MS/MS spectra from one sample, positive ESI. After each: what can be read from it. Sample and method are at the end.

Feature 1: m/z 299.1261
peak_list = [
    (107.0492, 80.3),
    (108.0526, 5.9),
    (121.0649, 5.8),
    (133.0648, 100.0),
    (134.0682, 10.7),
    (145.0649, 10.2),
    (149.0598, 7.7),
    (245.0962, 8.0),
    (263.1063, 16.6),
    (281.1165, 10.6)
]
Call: [M+H]+, C18H18O4, O=C1OCC(Cc2cccc(O)c2)C1Cc1cccc(O)c1, Enterolactone [level 2]. (Lignans, neolignans and related compounds / Furanoid lignans). Retention time: 3.1 min.

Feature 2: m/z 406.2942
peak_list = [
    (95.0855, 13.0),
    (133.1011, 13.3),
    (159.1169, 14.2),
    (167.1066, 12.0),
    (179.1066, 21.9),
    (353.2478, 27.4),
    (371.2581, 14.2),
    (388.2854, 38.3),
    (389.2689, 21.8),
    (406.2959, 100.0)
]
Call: Ion formula C24H40NO4+; adduct and structure open. Likely class: Steroids and steroid derivatives. Retention time: 3.3 min.

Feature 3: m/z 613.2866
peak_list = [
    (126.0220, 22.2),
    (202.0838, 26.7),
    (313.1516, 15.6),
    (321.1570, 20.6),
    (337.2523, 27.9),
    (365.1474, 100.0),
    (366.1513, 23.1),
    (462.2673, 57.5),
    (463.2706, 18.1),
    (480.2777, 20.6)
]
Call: No confident match or formula. Retention time: 3.3 min.

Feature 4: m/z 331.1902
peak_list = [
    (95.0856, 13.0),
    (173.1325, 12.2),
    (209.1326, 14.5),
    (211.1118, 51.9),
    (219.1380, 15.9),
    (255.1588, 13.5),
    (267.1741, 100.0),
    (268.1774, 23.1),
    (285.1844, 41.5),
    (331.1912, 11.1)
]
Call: Peaks explained: 285.1844 C19H25O2+, 267.1741 C19H23O+, 219.1380 C14H19O2+, 211.1118 C15H15O+. Ion formula C20H27O4+; adduct and structure open. Likely class: Prenol lipids. Retention time: 3.3 min.

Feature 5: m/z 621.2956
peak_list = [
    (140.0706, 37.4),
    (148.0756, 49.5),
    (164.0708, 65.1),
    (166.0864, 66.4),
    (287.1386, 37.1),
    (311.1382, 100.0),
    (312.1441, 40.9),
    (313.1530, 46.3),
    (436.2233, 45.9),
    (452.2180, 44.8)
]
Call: Likely formula C33H40N4O8 ([M+H]+, ion C33H41N4O8+). Likely class: Tetrapyrroles and derivatives. Retention time: 3.2 min.

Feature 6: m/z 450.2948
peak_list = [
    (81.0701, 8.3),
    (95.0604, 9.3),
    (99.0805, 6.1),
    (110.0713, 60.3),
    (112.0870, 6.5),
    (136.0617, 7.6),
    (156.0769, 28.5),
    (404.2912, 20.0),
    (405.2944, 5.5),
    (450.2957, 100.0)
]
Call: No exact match. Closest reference: a known compound, CC12CCC(O)CC1CCC1C2C(O)CC2(C)C1CCC2(O)C(CO)NC(Cc1cnc[nH]1)C(=O)O ([M+H]+ 506.3225), shifted by -56.0262 (-C3H4O). So [M+H]+ of C24H39N3O5. The formula is firmer than the structure. Retention time: 3.4 min.

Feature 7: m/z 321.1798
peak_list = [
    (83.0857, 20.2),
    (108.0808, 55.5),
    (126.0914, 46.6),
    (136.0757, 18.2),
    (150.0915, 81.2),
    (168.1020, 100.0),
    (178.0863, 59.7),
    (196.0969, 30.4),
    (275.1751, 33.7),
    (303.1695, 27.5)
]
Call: Likely formula C17H24N2O4 ([M+H]+, ion C17H25N2O4+). Retention time: 3.2 min.

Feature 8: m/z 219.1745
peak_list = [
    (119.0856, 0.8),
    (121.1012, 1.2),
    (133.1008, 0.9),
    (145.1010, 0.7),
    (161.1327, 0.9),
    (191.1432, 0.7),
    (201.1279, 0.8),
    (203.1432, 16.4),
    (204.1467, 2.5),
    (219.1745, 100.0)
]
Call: Assigned ions: 203.1432 C14H19O+, 161.1327 C12H17+. Likely formula C15H22O ([M+H]+, ion C15H23O+). Retention time: 3.1 min.
Chance of each structure for C15H22O [M+H]+: 3,5-Di-tert-butylbenzaldehyde, CC(C)(C)c1cc(C=O)cc(C(C)(C)C)c1 (27%) | not listed (73%)

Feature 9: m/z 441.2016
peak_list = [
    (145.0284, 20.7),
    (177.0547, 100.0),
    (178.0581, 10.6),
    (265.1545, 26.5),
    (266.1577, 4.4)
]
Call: Peaks explained: 265.1545 C14H21N2O3+, 177.0547 C10H9O3+, 145.0284 C9H5O2+. Neutral formula C24H28N2O6 ([M+H]+); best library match Diferuloyl putrescine, SMILES c1c(C=CC(=O)NCCCCNC(=O)C=Cc2ccc(O)c(OC)c2)ccc(O)c1OC. Retention time: 3.2 min.

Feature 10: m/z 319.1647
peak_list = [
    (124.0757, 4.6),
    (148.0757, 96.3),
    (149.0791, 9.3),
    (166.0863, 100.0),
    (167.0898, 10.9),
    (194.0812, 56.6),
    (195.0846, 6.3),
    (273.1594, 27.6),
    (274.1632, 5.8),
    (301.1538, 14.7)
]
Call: Fragment formulas: 301.1538 C17H21N2O3+, 273.1594 C16H21N2O2+, 194.0812 C10H12NO3+, 166.0863 C9H12NO2+, 148.0757 C9H10NO+, 124.0757 C7H10NO+. Likely formula C17H22N2O4 ([M+H]+, ion C17H23N2O4+). Retention time: 3.0 min.

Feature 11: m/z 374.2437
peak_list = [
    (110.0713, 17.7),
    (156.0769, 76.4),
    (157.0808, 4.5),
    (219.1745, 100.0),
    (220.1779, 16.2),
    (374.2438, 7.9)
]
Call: Likely formula C21H31N3O3 ([M+H]+, ion C21H32N3O3+). Likely class: Carboxylic acids and derivatives. Retention time: 3.2 min.
Chance of each structure for C21H31N3O3 [M+H]+: CC(C)(C)c1cc(CNC(Cc2cnc[nH]2)C(=O)O)cc(C(C)(C)C)c1O (in silico) (20%) | not listed (80%)

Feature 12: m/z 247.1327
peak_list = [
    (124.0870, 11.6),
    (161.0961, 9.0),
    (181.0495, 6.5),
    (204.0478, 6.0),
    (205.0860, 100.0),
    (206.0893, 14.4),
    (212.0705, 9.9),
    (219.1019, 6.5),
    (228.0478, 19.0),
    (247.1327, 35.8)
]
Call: Assigned ions: 219.1019 C13H15O3+, 205.0860 C12H13O3+, 161.0961 C11H13O+. Ion formula C15H19O3+; adduct and structure open. Retention time: 3.4 min.

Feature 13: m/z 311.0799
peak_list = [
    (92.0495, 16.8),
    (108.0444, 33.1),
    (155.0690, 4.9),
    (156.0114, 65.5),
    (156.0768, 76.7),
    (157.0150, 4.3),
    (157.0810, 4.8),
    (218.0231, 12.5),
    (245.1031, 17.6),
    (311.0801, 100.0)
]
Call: Fragments: 245.1031 C12H13N4O2+, 218.0231 C6H8N3O4S+, 156.0768 C6H10N3O2+, 156.0114 C6H6NO2S+, 108.0444 C6H6NO+, 92.0495 C6H6N+. [M+H]+ of Sulfadimethoxine (C12H14N4O4S); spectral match. COc1cc(NS(=O)(=O)c2ccc(N)cc2)nc(OC)n1 The isomer Sulfadoxine (COc1ncnc(NS(=O)(=O)c2ccc(N)cc2)c1OC) fits about as well. Retention time: 3.1 min.

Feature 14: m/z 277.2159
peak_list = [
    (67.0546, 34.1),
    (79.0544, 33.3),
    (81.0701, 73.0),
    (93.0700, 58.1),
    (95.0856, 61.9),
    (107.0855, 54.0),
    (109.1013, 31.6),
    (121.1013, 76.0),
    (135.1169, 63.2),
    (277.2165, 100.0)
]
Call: The ion is best explained as C18H29O2+. Retention time: 3.1 min.

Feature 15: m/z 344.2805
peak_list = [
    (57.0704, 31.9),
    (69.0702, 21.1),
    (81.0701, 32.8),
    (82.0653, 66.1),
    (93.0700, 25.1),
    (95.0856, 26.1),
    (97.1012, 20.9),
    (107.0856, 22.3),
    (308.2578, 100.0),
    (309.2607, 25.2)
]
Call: Ion formula C19H38NO4+; adduct and structure open. Retention time: 3.4 min.

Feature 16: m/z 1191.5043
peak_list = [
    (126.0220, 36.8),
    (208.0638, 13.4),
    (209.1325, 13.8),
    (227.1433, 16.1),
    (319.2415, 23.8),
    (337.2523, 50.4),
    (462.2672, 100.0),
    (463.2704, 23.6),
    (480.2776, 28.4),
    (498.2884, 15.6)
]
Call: Unknown. Retention time: 3.1 min.

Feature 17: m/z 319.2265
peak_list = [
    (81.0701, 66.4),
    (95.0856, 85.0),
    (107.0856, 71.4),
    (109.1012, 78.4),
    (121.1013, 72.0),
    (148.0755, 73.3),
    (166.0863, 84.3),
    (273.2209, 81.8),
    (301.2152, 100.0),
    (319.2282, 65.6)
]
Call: Ion formula C20H31O3+; adduct and structure open. Retention time: 3.0 min.

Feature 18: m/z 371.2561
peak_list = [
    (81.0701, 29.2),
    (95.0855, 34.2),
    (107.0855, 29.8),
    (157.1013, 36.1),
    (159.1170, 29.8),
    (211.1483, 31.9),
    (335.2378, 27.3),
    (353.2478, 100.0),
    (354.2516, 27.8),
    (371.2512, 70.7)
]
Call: Unassigned. Retention time: 3.1 min.

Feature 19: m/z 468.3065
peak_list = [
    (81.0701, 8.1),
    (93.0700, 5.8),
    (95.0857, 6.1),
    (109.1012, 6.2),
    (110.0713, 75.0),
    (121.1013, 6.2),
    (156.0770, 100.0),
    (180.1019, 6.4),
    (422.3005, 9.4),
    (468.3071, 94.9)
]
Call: Peaks explained: 422.3005 C23H40N3O4+, 156.0770 C6H10N3O2+, 110.0713 C5H8N3+. Likely formula C24H41N3O6 ([M+H]+, ion C24H42N3O6+). Retention time: 3.2 min.

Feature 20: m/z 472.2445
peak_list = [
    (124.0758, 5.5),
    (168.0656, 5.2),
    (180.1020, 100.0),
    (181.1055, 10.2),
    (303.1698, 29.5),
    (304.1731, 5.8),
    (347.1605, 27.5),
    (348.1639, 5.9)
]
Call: No annotation. Retention time: 3.2 min.

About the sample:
Organism or sample type: Mus musculus
Mass spectrometer: Q Exactive
Study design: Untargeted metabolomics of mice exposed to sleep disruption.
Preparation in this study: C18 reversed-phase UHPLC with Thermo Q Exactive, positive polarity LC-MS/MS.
Treatment: sleep disruption (group not specified)
Strain: C57BL/6N
Method: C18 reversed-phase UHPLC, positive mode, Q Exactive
Title: ONR MouseStudy
Keywords: Sleep disruption
